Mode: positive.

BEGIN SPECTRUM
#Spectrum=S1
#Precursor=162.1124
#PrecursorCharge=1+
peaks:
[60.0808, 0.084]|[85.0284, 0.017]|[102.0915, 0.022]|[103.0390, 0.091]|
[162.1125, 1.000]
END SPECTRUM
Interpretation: The ion is C7H16NO3+. Confidence 1.00.
Peaks: 162.1125 precursor; 103.0390 C4H7O3+; 102.0915 C5H12NO+; 85.0284 C4H5O2+; 60.0808 C3H10N+

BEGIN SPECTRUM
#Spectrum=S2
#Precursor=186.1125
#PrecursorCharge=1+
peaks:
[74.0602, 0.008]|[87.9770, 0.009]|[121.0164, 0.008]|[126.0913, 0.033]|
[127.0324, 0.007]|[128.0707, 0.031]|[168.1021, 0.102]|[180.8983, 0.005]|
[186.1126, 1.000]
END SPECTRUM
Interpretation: The ion is C9H16NO3+. Confidence 1.00.
Peaks: 186.1126 precursor; 168.1021 C9H14NO2+; 128.0707 C6H10NO2+; 126.0913 C7H12NO+; 74.0602 C3H8NO+

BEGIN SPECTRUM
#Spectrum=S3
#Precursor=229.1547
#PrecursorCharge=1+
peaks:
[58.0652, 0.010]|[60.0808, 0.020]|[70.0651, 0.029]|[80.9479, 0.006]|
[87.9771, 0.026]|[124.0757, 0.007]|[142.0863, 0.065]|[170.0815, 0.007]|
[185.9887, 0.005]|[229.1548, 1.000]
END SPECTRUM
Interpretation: The ion is C11H21N2O3+. Confidence 1.00.
Peaks: 229.1548 precursor; 170.0815 C8H12NO3+; 142.0863 C7H12NO2+; 124.0757 C7H10NO+; 70.0651 C4H8N+; 60.0808 C3H10N+; 58.0652 C3H8N+
Possible structures for C11H20N2O3 [M]+ (probability): Tmap, CC(C(=O)N1CCCC1C(=O)[O-])[N+](C)(C)C 0.30; none of these 0.70

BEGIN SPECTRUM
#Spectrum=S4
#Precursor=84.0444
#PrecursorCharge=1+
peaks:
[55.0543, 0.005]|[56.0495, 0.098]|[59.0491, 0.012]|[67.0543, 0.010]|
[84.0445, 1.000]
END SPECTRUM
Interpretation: The ion is C4H6NO+. Possibly formed in the source. Confidence 0.99.
Peaks: 84.0445 precursor; 56.0495 C3H6N+

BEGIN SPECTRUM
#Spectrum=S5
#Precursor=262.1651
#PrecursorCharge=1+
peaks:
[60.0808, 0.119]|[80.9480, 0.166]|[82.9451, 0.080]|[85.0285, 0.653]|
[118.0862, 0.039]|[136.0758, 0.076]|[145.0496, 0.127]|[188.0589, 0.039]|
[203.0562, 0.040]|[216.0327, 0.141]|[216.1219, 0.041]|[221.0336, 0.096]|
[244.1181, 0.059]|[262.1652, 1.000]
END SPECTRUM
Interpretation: Level 3: CAR 5:0;O | C12H23NO5 | [M+H]+.
Peaks: 262.1652 precursor; 145.0496 C6H9O4+; 136.0758 C8H10NO+; 118.0862 C5H12NO2+; 85.0285 C4H5O2+; 60.0808 C3H10N+

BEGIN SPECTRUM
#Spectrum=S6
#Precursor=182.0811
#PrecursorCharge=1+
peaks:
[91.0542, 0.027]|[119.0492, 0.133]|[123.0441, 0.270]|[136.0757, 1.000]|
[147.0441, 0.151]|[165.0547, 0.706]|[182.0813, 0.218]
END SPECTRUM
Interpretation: Tyrosine, C9H11NO3, [M+H]+, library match (level 2). SMILES NC(Cc1ccc(O)cc1)C(=O)O. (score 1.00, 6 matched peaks).
Peaks: 182.0813 precursor; 165.0547 C9H9O3+; 147.0441 C9H7O2+; 136.0757 C8H10NO+; 123.0441 C7H7O2+; 119.0492 C8H7O+; 91.0542 C7H7+

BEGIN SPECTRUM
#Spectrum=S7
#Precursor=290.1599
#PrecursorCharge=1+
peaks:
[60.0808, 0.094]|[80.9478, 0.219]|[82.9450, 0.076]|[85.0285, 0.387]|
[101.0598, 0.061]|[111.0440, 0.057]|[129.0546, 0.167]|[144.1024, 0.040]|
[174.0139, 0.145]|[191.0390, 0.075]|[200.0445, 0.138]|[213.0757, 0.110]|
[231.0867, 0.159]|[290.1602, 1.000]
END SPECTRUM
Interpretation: Fragments are those of a acylcarnitine. Mass fits CAR 6:1;O2, C13H23NO6, as [M+H]+.
Peaks: 290.1602 precursor; 231.0867 C10H15O6+; 213.0757 C10H13O5+; 144.1024 C7H14NO2+; 129.0546 C6H9O3+; 111.0440 C6H7O2+; 101.0598 C5H9O2+; 85.0285 C4H5O2+; 60.0808 C3H10N+

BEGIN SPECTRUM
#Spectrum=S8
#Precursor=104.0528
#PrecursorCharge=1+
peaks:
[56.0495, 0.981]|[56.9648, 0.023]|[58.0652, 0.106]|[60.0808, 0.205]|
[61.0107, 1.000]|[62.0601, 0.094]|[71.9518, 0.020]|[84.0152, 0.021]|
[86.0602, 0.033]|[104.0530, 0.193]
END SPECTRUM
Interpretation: The ion is C4H10NS+. Possibly formed in the source. Confidence 1.00.
Peaks: 104.0530 precursor; 61.0107 C2H5S+; 60.0808 C3H10N+; 58.0652 C3H8N+; 56.0495 C3H6N+

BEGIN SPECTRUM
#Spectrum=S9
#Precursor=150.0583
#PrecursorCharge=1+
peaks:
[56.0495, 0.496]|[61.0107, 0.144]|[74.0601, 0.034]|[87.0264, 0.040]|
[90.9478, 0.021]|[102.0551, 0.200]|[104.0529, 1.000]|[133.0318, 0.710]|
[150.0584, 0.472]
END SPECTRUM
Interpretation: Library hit: Methionine; C5H11NO2S; [M+H]+; CSCCC(N)C(=O)O. Isomers are not excluded. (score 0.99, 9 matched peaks).
Peaks: 150.0584 precursor; 133.0318 C5H9O2S+; 104.0529 C4H10NS+; 102.0551 C4H8NO2+; 87.0264 C4H7S+; 74.0601 C3H8NO+; 61.0107 C2H5S+; 56.0495 C3H6N+

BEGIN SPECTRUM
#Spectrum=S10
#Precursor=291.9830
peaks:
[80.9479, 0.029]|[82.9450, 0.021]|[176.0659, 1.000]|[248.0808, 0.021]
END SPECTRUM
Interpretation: Unknown.

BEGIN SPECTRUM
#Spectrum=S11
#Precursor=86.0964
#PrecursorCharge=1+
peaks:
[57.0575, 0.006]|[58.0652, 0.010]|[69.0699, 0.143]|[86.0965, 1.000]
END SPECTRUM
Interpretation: The ion is C5H12N+. Confidence 1.00.
Peaks: 86.0965 precursor; 69.0699 C5H9+; 58.0652 C3H8N+

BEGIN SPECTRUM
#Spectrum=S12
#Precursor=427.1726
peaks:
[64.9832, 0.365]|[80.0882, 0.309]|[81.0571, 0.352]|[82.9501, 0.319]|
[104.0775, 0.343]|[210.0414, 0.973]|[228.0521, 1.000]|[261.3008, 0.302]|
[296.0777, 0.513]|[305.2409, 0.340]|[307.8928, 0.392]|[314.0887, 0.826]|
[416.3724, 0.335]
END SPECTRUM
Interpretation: Unknown.

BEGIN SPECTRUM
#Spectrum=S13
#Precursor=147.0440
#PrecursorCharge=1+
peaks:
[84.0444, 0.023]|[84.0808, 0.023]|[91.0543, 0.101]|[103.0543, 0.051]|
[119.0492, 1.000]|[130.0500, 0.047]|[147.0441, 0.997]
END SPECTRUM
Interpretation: The ion is C9H7O2+. Possibly formed in the source. Confidence 1.00.
Peaks: 147.0441 precursor; 119.0492 C8H7O+; 103.0543 C8H7+; 91.0543 C7H7+

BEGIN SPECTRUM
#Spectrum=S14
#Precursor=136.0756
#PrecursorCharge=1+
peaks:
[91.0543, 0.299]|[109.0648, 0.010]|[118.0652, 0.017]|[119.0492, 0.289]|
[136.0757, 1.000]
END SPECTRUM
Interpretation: The ion is C8H10NO+. Possibly formed in the source. Confidence 1.00.
Peaks: 136.0757 precursor; 119.0492 C8H7O+; 118.0652 C8H8N+; 91.0543 C7H7+

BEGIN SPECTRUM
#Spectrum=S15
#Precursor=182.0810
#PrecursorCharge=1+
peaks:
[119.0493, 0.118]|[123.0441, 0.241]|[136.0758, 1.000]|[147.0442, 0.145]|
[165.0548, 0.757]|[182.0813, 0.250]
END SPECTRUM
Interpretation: Tyrosine, C9H11NO3, [M+H]+, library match (level 2). SMILES NC(Cc1ccc(O)cc1)C(=O)O Regioisomers cannot be ruled out by MS2. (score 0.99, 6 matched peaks).
Peaks: 182.0813 precursor; 165.0548 C9H9O3+; 147.0442 C9H7O2+; 136.0758 C8H10NO+; 123.0441 C7H7O2+; 119.0493 C8H7O+

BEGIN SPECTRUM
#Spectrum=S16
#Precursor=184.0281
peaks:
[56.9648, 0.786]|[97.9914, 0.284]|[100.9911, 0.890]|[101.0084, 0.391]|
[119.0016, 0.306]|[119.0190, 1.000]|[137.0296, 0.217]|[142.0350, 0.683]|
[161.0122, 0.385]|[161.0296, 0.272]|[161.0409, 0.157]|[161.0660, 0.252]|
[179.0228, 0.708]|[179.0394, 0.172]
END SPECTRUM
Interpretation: Unassigned.

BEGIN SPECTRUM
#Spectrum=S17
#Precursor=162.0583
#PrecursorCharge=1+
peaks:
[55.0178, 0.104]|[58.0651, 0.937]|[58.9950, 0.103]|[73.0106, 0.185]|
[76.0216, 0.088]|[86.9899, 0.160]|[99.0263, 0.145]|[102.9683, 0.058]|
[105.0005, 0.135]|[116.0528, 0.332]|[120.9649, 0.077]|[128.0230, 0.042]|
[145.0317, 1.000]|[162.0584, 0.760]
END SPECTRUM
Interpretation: The ion is C6H12NO2S+. Likely class: Carboxylic acids and derivatives. Confidence 1.00.
Peaks: 162.0584 precursor; 145.0317 C6H9O2S+; 116.0528 C5H10NS+; 105.0005 C3H5O2S+; 99.0263 C5H7S+; 86.9899 C3H3OS+; 76.0216 C2H6NS+; 73.0106 C3H5S+; 58.9950 C2H3S+; 58.0651 C3H8N+; 55.0178 C3H3O+

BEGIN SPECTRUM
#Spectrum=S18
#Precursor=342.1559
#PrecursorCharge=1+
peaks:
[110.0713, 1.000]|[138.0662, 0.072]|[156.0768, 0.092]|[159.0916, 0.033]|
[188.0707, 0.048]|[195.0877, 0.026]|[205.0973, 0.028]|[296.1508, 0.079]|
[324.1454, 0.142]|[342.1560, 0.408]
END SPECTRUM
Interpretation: His Trp from METLIN, C17H19N5O3, [M+H]+, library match (level 2). SMILES NC(Cc1c[nH]cn1)C(=O)NC(Cc1c[nH]c2ccccc12)C(=O)O.
Peaks: 342.1560 precursor; 324.1454 C17H18N5O2+; 296.1508 C16H18N5O+; 205.0973 C11H13N2O2+ from *NC(Cc1c[nH]c2ccccc12)C(=O)O; 195.0877 C8H11N4O2+; 188.0707 C11H10NO2+ from *C(Cc1c[nH]c2ccccc12)C(=O)O; 159.0916 C10H11N2+ tryptophan immonium; 156.0768 C6H10N3O2+; 138.0662 C6H8N3O+ from *C(=O)C(N)Cc1c[nH]cn1; 110.0713 C5H8N3+ histidine immonium

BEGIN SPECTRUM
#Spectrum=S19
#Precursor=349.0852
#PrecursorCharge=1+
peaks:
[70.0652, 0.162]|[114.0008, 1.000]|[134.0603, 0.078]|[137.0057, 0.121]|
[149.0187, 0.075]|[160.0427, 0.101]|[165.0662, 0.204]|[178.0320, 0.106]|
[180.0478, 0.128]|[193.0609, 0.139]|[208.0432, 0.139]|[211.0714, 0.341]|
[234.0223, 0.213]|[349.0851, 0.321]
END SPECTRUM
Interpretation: Likely formula C16H16N2O5S ([M+H]+, ion C16H17N2O5S+). Confidence 0.92.
Peaks: 349.0851 precursor; 234.0223 C11H8NO3S+; 211.0714 C9H11N2O4+; 208.0432 C10H10NO2S+; 193.0609 C9H9N2O3+; 180.0478 C9H10NOS+; 178.0320 C9H8NOS+; 165.0662 C8H9N2O2+; 160.0427 C6H10NO2S+; 149.0187 C3H5N2O5+; 137.0057 C7H5OS+; 134.0603 C8H8NO+; 114.0008 C4H4NOS+; 70.0652 C4H8N+

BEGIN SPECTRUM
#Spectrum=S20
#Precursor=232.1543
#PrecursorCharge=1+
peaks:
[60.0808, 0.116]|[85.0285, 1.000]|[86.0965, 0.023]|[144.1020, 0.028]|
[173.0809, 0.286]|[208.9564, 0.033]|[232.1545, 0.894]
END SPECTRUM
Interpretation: Level 3: CAR 4:0 | C11H21NO4 | [M+H]+. Branching and the place of the chain on the backbone are not determined.
Peaks: 232.1545 precursor; 173.0809 C8H13O4+; 85.0285 C4H5O2+; 60.0808 C3H10N+

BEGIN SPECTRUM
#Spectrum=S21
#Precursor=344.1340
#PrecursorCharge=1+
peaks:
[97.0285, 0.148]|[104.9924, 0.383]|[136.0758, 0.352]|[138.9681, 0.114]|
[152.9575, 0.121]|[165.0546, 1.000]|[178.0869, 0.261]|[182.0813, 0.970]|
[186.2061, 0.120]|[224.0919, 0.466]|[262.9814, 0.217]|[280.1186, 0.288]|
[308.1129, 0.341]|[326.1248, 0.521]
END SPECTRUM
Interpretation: Likely formula C15H21NO8 ([M+H]+, ion C15H22NO8+). Confidence 0.94.
Peaks: 308.1129 C15H18NO6+; 280.1186 C14H18NO5+; 224.0919 C11H14NO4+; 182.0813 C9H12NO3+; 178.0869 C10H12NO2+; 165.0546 C9H9O3+; 136.0758 C8H10NO+; 97.0285 C5H5O2+
Possible structures for C15H21NO8 [M+H]+ (probability): O=C(O)C(Cc1ccc(O)cc1)NC1OC(CO)C(O)C(O)C1O 0.38; O=C(O)C(Cc1ccc(O)cc1)NC1(CO)OC(CO)C(O)C1O 0.05; N-Fructosyl tyrosine, O=C(O)C(Cc1ccc(O)cc1)NCC1(O)OC(CO)C(O)C1O 0.04; NC(Cc1ccc(O)cc1)C(=O)OCC1OC(O)C(O)C(O)C1O 0.04; none of these 0.49

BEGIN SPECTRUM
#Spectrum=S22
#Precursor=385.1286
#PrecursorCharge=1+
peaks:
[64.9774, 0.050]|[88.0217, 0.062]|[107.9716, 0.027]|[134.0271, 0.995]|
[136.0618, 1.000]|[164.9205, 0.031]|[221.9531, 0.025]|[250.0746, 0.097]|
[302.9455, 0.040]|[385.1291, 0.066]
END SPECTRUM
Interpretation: [M+H]+ of C14H20N6O5S: S-adenosylhomocysteine, Nc1ncnc2c1ncn2C1OC(CSCCC(N)C(=O)O)C(O)C1O. Likely class: 5'-deoxyribonucleosides. Confidence 0.91.
Peaks: 385.1291 precursor; 250.0746 C9H16NO5S+ from *C1OC(CSCCC(N)C(=O)O)C(O)C1O; 136.0618 C5H6N5+ protonated adenine; 134.0271 C4H8NO2S+ from *SCCC(N)C(=O)O; 88.0217 C3H6NS+
Possible structures for C14H20N6O5S [M+H]+ (probability): S-adenosylhomocysteine, Nc1ncnc2c1ncn2C1OC(CSCCC(N)C(=O)O)C(O)C1O 0.91; none of these 0.09

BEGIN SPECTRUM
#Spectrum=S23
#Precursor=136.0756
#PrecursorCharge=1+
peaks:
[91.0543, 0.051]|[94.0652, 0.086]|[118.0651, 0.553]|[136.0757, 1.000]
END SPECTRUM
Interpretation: The ion is C8H10NO+. Possibly formed in the source. Confidence 1.00.
Peaks: 136.0757 precursor; 118.0651 C8H8N+; 94.0652 C6H8N+; 91.0543 C7H7+

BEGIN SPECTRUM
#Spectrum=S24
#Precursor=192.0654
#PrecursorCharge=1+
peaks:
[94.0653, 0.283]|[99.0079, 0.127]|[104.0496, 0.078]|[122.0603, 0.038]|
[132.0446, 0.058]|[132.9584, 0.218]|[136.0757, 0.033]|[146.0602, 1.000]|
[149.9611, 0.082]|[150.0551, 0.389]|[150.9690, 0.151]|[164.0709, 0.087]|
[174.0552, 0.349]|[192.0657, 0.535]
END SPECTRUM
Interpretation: The ion is C10H10NO3+. Confidence 1.00.
Peaks: 192.0657 precursor; 174.0552 C10H8NO2+; 164.0709 C9H10NO2+; 150.0551 C8H8NO2+; 146.0602 C9H8NO+; 132.0446 C8H6NO+; 104.0496 C7H6N+; 99.0079 C4H3O3+; 94.0653 C6H8N+

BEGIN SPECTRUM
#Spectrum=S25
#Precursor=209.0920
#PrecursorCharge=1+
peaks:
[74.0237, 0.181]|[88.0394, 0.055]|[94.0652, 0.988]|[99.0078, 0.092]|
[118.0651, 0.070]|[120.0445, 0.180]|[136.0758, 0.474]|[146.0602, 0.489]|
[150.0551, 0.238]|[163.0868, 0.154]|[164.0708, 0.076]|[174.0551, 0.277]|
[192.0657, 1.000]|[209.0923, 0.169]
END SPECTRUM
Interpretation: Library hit: Kynurenine; C10H12N2O3; [M+H]+; Nc1ccccc1C(=O)CC(N)C(=O)O. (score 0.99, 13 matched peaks).
Peaks: 209.0923 precursor; 192.0657 C10H10NO3+; 174.0551 C10H8NO2+; 164.0708 C9H10NO2+; 163.0868 C9H11N2O+; 150.0551 C8H8NO2+; 146.0602 C9H8NO+; 136.0758 C8H10NO+ from *CC(=O)c1ccccc1N; 120.0445 C7H6NO+ from *C(=O)c1ccccc1N; 118.0651 C8H8N+; 99.0078 C4H3O3+; 94.0652 C6H8N+ from *c1ccccc1N; 88.0394 C3H6NO2+; 74.0237 C2H4NO2+

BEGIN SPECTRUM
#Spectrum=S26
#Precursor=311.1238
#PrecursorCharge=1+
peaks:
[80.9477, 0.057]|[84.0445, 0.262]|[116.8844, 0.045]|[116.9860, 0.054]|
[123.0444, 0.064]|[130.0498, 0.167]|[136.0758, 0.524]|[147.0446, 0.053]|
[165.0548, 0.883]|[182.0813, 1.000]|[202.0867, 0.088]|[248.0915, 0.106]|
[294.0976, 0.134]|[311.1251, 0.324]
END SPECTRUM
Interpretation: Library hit: Glutamyltyrosine; C14H18N2O6; [M+H]+; NC(CCC(O)=NC(Cc1ccc(O)cc1)C(=O)O)C(=O)O. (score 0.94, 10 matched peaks).
Peaks: 311.1251 precursor; 294.0976 C14H16NO6+; 248.0915 C13H14NO4+; 202.0867 C12H12NO2+; 182.0813 C9H12NO3+; 165.0548 C9H9O3+ from *C(Cc1ccc(O)cc1)C(=O)O; 147.0446 C9H7O2+; 136.0758 C8H10NO+ tyrosine immonium; 130.0498 C5H8NO3+; 123.0444 C7H7O2+; 84.0445 C4H6NO+

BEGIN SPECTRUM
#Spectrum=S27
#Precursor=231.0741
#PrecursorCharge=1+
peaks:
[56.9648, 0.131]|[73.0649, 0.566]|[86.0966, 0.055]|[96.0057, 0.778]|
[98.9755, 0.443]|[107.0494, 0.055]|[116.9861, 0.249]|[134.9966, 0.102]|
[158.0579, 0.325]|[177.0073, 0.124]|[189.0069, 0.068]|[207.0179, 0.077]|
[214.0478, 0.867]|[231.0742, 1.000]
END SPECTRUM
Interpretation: Likely formula C10H12N2O3 ([M+Na]+, ion C10H12N2NaO3+). Confidence 0.90.
Peaks: 231.0742 precursor; 214.0478 C10H9NNaO3+; 158.0579 C8H9NNaO+; 107.0494 C7H7O+; 96.0057 C2H3NNaO2+; 73.0649 C4H9O+
Possible structures for C10H12N2O3 [M+Na]+ (probability): Kynurenine, Nc1ccccc1C(=O)CC(N)C(=O)O 0.38; none of these 0.62

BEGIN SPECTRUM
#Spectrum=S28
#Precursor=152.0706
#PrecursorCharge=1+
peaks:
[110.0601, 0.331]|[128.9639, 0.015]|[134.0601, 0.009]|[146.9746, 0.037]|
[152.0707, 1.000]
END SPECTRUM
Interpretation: The ion is C8H10NO2+. Possibly formed in the source. Confidence 1.00.
Peaks: 152.0707 precursor; 110.0601 C6H8NO+

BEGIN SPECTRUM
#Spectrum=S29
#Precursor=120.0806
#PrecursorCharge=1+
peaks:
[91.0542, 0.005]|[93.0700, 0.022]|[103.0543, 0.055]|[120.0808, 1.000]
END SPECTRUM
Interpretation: The ion is C8H10N+. Possibly formed in the source. Confidence 1.00.
Peaks: 120.0808 precursor; 103.0543 C8H7+; 93.0700 C7H9+; 91.0542 C7H7+

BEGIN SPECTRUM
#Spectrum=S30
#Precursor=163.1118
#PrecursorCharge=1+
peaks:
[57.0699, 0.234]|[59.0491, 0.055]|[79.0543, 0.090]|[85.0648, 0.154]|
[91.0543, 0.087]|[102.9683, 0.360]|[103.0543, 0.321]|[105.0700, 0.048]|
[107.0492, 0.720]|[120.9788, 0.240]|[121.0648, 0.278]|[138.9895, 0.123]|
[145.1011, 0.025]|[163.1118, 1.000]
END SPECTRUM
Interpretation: Likely formula C11H14O ([M+H]+, ion C11H15O+). Confidence 0.92.
Peaks: 163.1118 precursor; 121.0648 C8H9O+; 107.0492 C7H7O+; 105.0700 C8H9+; 103.0543 C8H7+; 91.0543 C7H7+; 85.0648 C5H9O+; 79.0543 C6H7+; 59.0491 C3H7O+; 57.0699 C4H9+
Possible structures for C11H14O [M+H]+ (probability): Valerophenone, CCCCC(=O)c1ccccc1 0.34; 3-Methyl-1-phenyl-1-butanone, CC(C)CC(=O)c1ccccc1 0.04; 4-[(E)-pent-1-enyl]phenol, CCCC=Cc1ccc(O)cc1 0.03; none of these 0.59

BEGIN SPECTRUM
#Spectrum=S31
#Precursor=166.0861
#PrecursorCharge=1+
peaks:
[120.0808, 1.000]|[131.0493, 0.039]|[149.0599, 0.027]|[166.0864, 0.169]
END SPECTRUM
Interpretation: The ion is C9H12NO2+. Likely class: Carboxylic acids and derivatives. Confidence 1.00.
Peaks: 166.0864 precursor; 120.0808 C8H10N+

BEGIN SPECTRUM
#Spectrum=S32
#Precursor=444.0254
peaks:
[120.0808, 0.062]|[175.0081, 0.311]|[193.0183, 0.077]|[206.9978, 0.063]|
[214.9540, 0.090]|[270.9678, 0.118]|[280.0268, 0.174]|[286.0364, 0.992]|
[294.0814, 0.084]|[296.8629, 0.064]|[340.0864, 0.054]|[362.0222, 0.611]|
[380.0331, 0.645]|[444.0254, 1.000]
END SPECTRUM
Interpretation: Unassigned.

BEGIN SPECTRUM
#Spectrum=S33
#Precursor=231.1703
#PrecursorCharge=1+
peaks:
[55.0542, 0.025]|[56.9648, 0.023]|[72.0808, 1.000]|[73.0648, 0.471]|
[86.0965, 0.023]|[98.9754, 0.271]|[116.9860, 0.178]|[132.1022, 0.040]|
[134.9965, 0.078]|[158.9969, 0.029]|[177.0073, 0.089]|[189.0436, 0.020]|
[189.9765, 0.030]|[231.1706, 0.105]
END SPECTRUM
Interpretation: Likely formula C11H22N2O3 ([M+H]+, ion C11H23N2O3+). Likely class: Carboxylic acids and derivatives. Confidence 0.97.
Peaks: 231.1706 precursor; 132.1022 C6H14NO2+; 73.0648 C4H9O+; 72.0808 C4H10N+
Possible structures for C11H22N2O3 [M+H]+ (probability): ValylIsoleucine, CCC(C)C(NC(=O)C(N)C(C)C)C(=O)O 0.16; Valylleucine, CC(C)CC(NC(=O)C(N)C(C)C)C(=O)O 0.08; none of these 0.76
